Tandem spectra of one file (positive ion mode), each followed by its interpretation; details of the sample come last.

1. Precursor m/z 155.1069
strong (>30%): 67.055 [C5H7+ (C4H8O2 lost)] 81.071 [C6H9+ (C3H6O2 lost)] 90.948 95.086 [C7H11+ (C2H4O2 lost)] 109.065 [C7H9O+ (C2H6O lost)] 109.102 [C8H13+ (CH2O2 lost)] 110.072 118.943
medium (5-30%): 55.055 [C4H7+ (C5H8O2 lost)] 57.034 [C3H5O+ (C6H10O lost)] 57.071 [C4H9+ (C5H6O2 lost)] 69.071 [C5H9+ (C4H6O2 lost)] 71.050 [C4H7O+ (C5H8O lost)] 72.938 74.954 79.055 [C6H7+ (C3H8O2 lost)] 85.066 [C5H9O+ (C4H6O lost)] 91.055 [C7H7+ (C2H8O2 lost)] 93.071 [C7H9+ (C2H6O2 lost)] 95.050 [C6H7O+ (C3H8O lost)] 97.065 [C6H9O+ (C3H6O lost)] 99.045 [C5H7O2+ (C4H8 lost)] 107.951 108.951 111.044 [C6H7O2+ (C3H8 lost)] 111.081 [C7H11O+ (C2H4O lost)] 113.060 [C6H9O2+ (C3H6 lost)] 113.964 119.086 [C9H11+ (2 H2O lost)] 127.076 [C7H11O2+ (C2H4 lost)] 136.946 136.954 137.060 137.096 [C9H13O+ (H2O lost)] 137.133 155.107 [C9H15O2+ (precursor)]
Result: C9H15O2+; most likely C9H14O2 as [M+H]+. No structure assigned. tR 412 s.

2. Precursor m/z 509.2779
strong (>30%): 112.113 [C7H14N+] 129.139 [C7H17N2+] 364.119 [C21H18NO5+ (C7H19N3 lost)] 435.193 [C25H27N2O5+ (C3H10N2 lost)] 509.277 [C28H37N4O5+ (precursor)]
medium (5-30%): 70.066 [C4H8N+] 84.082 [C5H10N+] 126.055 [C6H8NO2+] 138.055 [C7H8NO2+] 492.251 [C28H34N3O5+ (NH3 lost)]
weak (<5%): 58.066 72.082 [C4H10N+] 84.045 85.029 86.061 86.097 110.072 110.097 116.071 129.103 144.066 155.118 [C8H15N2O+] 212.176 214.192 229.202 281.082 307.061 338.140 363.135 365.122 366.134 381.145 421.177 436.196 438.204 452.219
Result: C28H37N4O5+; most likely C28H36N4O5 as [M+H]+. No structure assigned. tR 427 s.

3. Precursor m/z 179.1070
strong (>30%): 59.050 [C3H7O+ (C8H8O lost)] 119.086 [C9H11+ (C2H4O2 lost)] 161.097 [C11H13O+ (H2O lost)] 179.107 [C11H15O2+ (precursor)]
medium (5-30%): 55.935 57.071 [C4H9+ (C7H6O2 lost)] 73.029 [C3H5O2+ (C8H10 lost)] 73.946 84.960 89.941 90.948 91.055 [C7H7+ (C4H8O2 lost)] 95.086 [C7H11+ (C4H4O2 lost)] 105.034 [C7H5O+ (C4H10O lost)] 105.935 107.951 117.981 118.943 121.065 [C8H9O+ (C3H6O lost)] 123.045 [C7H7O2+ (C4H8 lost)] 131.951 136.953 137.060 [C8H9O2+ (C3H6 lost)] 161.014 161.029 161.945
weak (<5%): 72.938 81.071 [C6H9+ (C5H6O2 lost)] 123.117 [C9H15+ (C2O2 lost)] 125.962 128.951 132.959 133.065 [C9H9O+ (C2H6O lost)] 151.977 160.947 161.060
Result: C11H15O2+; most likely C11H14O2 as [M+H]+. No structure assigned. tR 351 s.
Candidates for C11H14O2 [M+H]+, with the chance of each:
- 4-tert-Butylbenzoic acid, CC(C)(C)c1ccc(C(=O)O)cc1: 0.10
- 1-[4-(2-hydroxypropan-2-yl)phenyl]ethanone, CC(=O)c1ccc(C(C)(C)O)cc1: 0.03
- 2-tert-butylbenzoic acid, CC(C)(C)c1ccccc1C(=O)O: 0.03
- something else: 0.84

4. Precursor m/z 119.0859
strong (>30%): 91.055 [C7H7+ (C2H4 lost)] 119.086 [C9H11+ (precursor)]
medium (5-30%): 56.943 72.938 74.954 90.948
weak (<5%): 55.055 55.935 56.051 57.034 57.071 59.050 61.029 63.009 73.029 73.085 74.061 78.998 79.055 91.079 92.058 97.008 101.024 101.060 108.959 116.964
Result: Composition C9H11+; not identified further. Possibly formed in the source. tR 380 s.

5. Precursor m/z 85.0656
strong (>30%): 56.966 57.034 [C3H5O+ (C2H4 lost)] 57.071 [C4H9+ (CO lost)] 67.055 [C5H7+ (H2O lost)] 85.066 [C5H9O+ (precursor)]
medium (5-30%): 53.003 55.055 [C4H7+ (CH2O lost)] 65.040 71.953
weak (<5%): 67.990
Result: C5H9O+; most likely C5H8O as [M+H]+. No structure assigned. tR 387 s.
Candidates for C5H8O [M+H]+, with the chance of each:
- Cyclopentanone, O=C1CCCC1: 0.42
- something else: 0.58

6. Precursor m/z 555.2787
strong (>30%): 70.066 [C4H8N+] 213.124 [C10H17N2O3+]
medium (5-30%): 86.097 [C5H12N+] 87.056 [C3H7N2O+] 116.071 [C5H10NO2+] 167.082 [C8H11N2O2+] 229.118 [C10H17N2O4+] 293.114 [C14H17N2O5+] 310.104 [C13H16N3O6+]
weak (<5%): 139.087 150.078 183.150 184.109 196.061 201.124 212.103 230.078 268.130 310.140 326.172 327.167 338.099 [C14H16N3O7+] 343.162 395.195 423.188 520.241
Result: C24H39N6O9+; most likely C24H38N6O9 as [M+H]+. No structure assigned. Class: Polypeptides. tR 450 s.

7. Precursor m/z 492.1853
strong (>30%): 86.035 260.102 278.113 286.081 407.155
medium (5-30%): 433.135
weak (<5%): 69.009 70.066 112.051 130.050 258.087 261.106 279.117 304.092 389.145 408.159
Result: No confident match or formula. tR 441 s.

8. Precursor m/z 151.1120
strong (>30%): 105.070 [C8H9+ (C2H6O lost)] 105.956 107.086 [C8H11+ (C2H4O lost)] 109.065 [C7H9O+ (C3H6 lost)] 109.102 [C8H13+ (C2H2O lost)] 132.959 133.950 151.112 [C10H15O+ (precursor)]
medium (5-30%): 53.940 58.066 59.074 67.055 [C5H7+ (C5H8O lost)] 70.943 71.950 72.938 79.055 [C6H7+ (C4H8O lost)] 81.071 [C6H9+ (C4H6O lost)] 87.945 88.953 89.060 89.941 90.948 91.055 [C7H7+ (C3H8O lost)] 93.071 [C7H9+ (C3H6O lost)] 95.050 [C6H7O+ (C4H8 lost)] 95.086 [C7H11+ (C3H4O lost)] 97.008 107.951 115.940 123.044 123.081 [C8H11O+ (C2H4 lost)] 123.117 [C9H15+ (CO lost)] 123.965 133.065 133.101 [C10H13+ (H2O lost)] 135.030
Result: Composition C10H15O+; not identified further. tR 382 s.

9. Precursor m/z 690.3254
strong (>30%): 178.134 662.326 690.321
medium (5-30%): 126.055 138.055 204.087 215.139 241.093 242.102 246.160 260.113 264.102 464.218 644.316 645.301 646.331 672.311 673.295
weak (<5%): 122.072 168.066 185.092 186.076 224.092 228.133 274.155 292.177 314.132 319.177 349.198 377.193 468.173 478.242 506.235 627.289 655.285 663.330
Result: Not annotated. tR 469 s.

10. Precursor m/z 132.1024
strong (>30%): 72.938 86.097 [C5H12N+ (CH2O2 lost)]
medium (5-30%): 69.071 [C5H9+ (CH5NO2 lost)] 90.948 105.070 113.964
weak (<5%): 55.019 57.034 59.050 69.034 73.029 73.066 [C4H9O+ (C2H5NO lost)] 74.024 75.045 85.029 86.061 86.118 87.045 87.101 90.056 91.055 95.016 104.058 114.055 132.102 [C6H14NO2+ (precursor)]
Result: C6H14NO2+; most likely C6H13NO2 as [M+H]+. No structure assigned. Class: Carboxylic acids and derivatives. tR 419 s.
Candidates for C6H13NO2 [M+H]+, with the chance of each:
- Leucine, CC(C)CC(N)C(=O)O: 0.25
- Isoleucine, CCC(C)C(N)C(=O)O: 0.11
- Norleucine, CCCCC(N)C(=O)O: 0.03
- something else: 0.61

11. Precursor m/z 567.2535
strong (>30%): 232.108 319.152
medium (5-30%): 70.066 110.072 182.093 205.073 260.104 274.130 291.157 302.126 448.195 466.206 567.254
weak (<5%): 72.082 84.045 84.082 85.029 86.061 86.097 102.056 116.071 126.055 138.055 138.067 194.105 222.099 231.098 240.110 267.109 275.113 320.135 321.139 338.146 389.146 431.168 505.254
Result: Unknown. tR 451 s.

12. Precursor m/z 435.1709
strong (>30%): 70.066 [C4H8N+] 112.051 [C4H6N3O+] 122.072 [C6H8N3+] 417.160 [C18H19F2N8O2+ (H2O lost)]
medium (5-30%): 72.082 [C4H10N+] 84.045 [C4H6NO+] 84.081 [C5H10N+] 85.029 [C4H5O2+] 86.061 [C4H8NO+] 86.097 [C5H12N+] 97.029 110.072 [C5H8N3+] 111.045 [C6H7O2+] 116.071 [C5H10NO2+] 126.055 [C6H8NO2+] 129.103 [C6H13N2O+] 130.087 [C6H12NO2+] 136.062 [C5H6N5+] 138.055 [C7H8NO2+] 139.098 [C6H11N4+] 144.066 [C6H10NO3+] 152.057 [C5H6N5O+] 156.077 [C6H10N3O2+] 167.093 [C7H11N4O+] 186.077 215.139 251.074 255.146 [C11H19N4O3+ (C7H2F2N4 lost)]
weak (<5%): 74.061 81.034 102.055 [C4H8NO2+] 120.081 127.039 130.050 [C5H8NO3+] 213.124 319.153 [C14H19N6O3+ (C4H2F2N2 lost)]
Result: Formula only (level 4): C18H20F2N8O3, [M+H]+. tR 466 s.

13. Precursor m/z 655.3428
strong (>30%): 129.103 [C6H13N2O+] 226.155 [C11H20N3O2+]
medium (5-30%): 70.066 [C4H8N+] 127.087 [C6H11N2O+] 155.082 [C7H11N2O2+] 202.083 [C7H12N3O4+] 240.098 [C10H14N3O4+] 258.109 [C10H16N3O5+] 283.177 315.131 655.343 [C28H47N8O10+ (precursor)]
weak (<5%): 60.045 84.081 [C5H10N+] 85.029 86.061 114.055 115.087 116.071 126.055 138.055 183.077 201.087 212.103 227.159 244.166 265.167 297.120 299.136 340.198 341.219 398.241 427.231 455.263 522.269 542.294 558.290
Result: C28H47N8O10+; most likely C28H46N8O10 as [M+H]+. No structure assigned. Class: Polypeptides. tR 448 s.
Candidates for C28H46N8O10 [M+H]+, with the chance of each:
- CC(=O)NC(C)C(=O)NC(CO)C(=O)NCC(=O)NCC(=O)N1CCCC1C(=O)NC(CCCCN)C(=O)N1CCCC1C(=O)O (in silico): 0.20
- something else: 0.80

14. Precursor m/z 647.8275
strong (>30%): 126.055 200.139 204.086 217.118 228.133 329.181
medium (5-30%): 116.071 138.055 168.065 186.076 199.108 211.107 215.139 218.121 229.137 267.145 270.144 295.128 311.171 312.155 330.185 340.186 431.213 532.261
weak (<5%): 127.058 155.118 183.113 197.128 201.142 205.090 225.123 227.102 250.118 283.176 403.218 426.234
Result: Unassigned. tR 472 s.

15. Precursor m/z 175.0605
strong (>30%): 85.029 [C4H5O2+ (C3H6O3 lost)]
medium (5-30%): 60.057 70.066 97.029 [C5H5O2+ (C2H6O3 lost)] 97.065 [C6H9O+ (CH2O4 lost)] 115.040 [C5H7O3+ (C2H4O2 lost)] 116.071 127.039 [C6H7O3+ (CH4O2 lost)]
weak (<5%): 69.034 69.071 72.082 85.006 101.060 106.993 111.044 111.081 112.977 115.076 118.065 125.003 126.956 130.098 133.950 139.076 157.050 157.076 158.061 158.093 175.061 [C7H11O5+ (precursor)]
Result: Formula only (level 4): ion C7H11O5+; adduct uncertain. tR 443 s.

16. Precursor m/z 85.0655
strong (>30%): 56.966 57.034 [C3H5O+ (C2H4 lost)] 57.071 [C4H9+ (CO lost)] 67.055 [C5H7+ (H2O lost)] 85.066 [C5H9O+ (precursor)]
medium (5-30%): 53.003 55.055 [C4H7+ (CH2O lost)] 65.039 71.953
weak (<5%): 76.027
Result: C5H9O+; most likely C5H8O as [M+H]+. No structure assigned. tR 344 s.
Candidates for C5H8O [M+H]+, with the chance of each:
- Cyclopentanone, O=C1CCCC1: 0.25
- something else: 0.75

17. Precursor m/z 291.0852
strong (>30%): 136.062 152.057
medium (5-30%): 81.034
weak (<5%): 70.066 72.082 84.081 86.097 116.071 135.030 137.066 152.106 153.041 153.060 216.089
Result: Not annotated. tR 469 s.

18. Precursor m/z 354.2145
strong (>30%): 70.066 [C4H8N+] 142.098 [C6H12N3O+] 354.214 [C16H28N5O4+ (precursor)]
medium (5-30%): 72.082 [C4H10N+] 84.045 [C4H6NO+] 84.082 [C5H10N+] 86.097 [C5H12N+] 100.076 [C5H10NO+] 110.072 [C5H8N3+] 116.071 [C5H10NO2+] 125.071 [C6H9N2O+] 151.123 [C9H15N2+] 156.077 [C6H10N3O2+ (C10H18N2O2 lost)] 179.118 [C10H15N2O+ (C6H13N3O3 lost)] 185.093 [C8H13N2O3+ (C8H15N3O lost)] 194.129 [C10H16N3O+ (C6H12N2O3 lost)] 213.124 [C10H17N2O3+ (C6H11N3O lost)] 222.124 [C11H16N3O2+ (C5H12N2O2 lost)] 257.161 [C11H21N4O3+ (C5H7NO lost)] 285.120 295.166 [C15H23N2O4+ (CH5N3 lost)]
weak (<5%): 88.040 [C3H6NO2+] 102.056 [C4H8NO2+] 120.081 [C8H10N+] 129.103 [C6H13N2O+] 130.050 [C5H8NO3+] 130.087 [C6H12NO2+] 136.076 [C8H10NO+] 138.067 [C6H8N3O+] 148.061 [C5H10NO4+] 160.108 [C6H14N3O2+ (C10H14N2O2 lost)] 167.082 [C8H11N2O2+ (C8H17N3O2 lost)] 197.129 [C10H17N2O2+ (C6H11N3O2 lost)] 251.151 [C12H19N4O2+ (C4H9NO2 lost)] 267.110 [C11H15N4O4+ (C5H13N lost)] 294.182 [C15H24N3O3+ (CH4N2O lost)]
Result: C16H28N5O4+; most likely C16H27N5O4 as [M+H]+. No structure assigned. tR 464 s.

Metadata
Organism: Mus musculus
MS platform: Q-Exactive
Study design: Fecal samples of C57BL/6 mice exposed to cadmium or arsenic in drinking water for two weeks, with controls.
Run details: medium: drinking water; method: nanoLC Q-Exactive positive DDA; strain: C57BL/6; time: 2 weeks exposure; material: feces
Title: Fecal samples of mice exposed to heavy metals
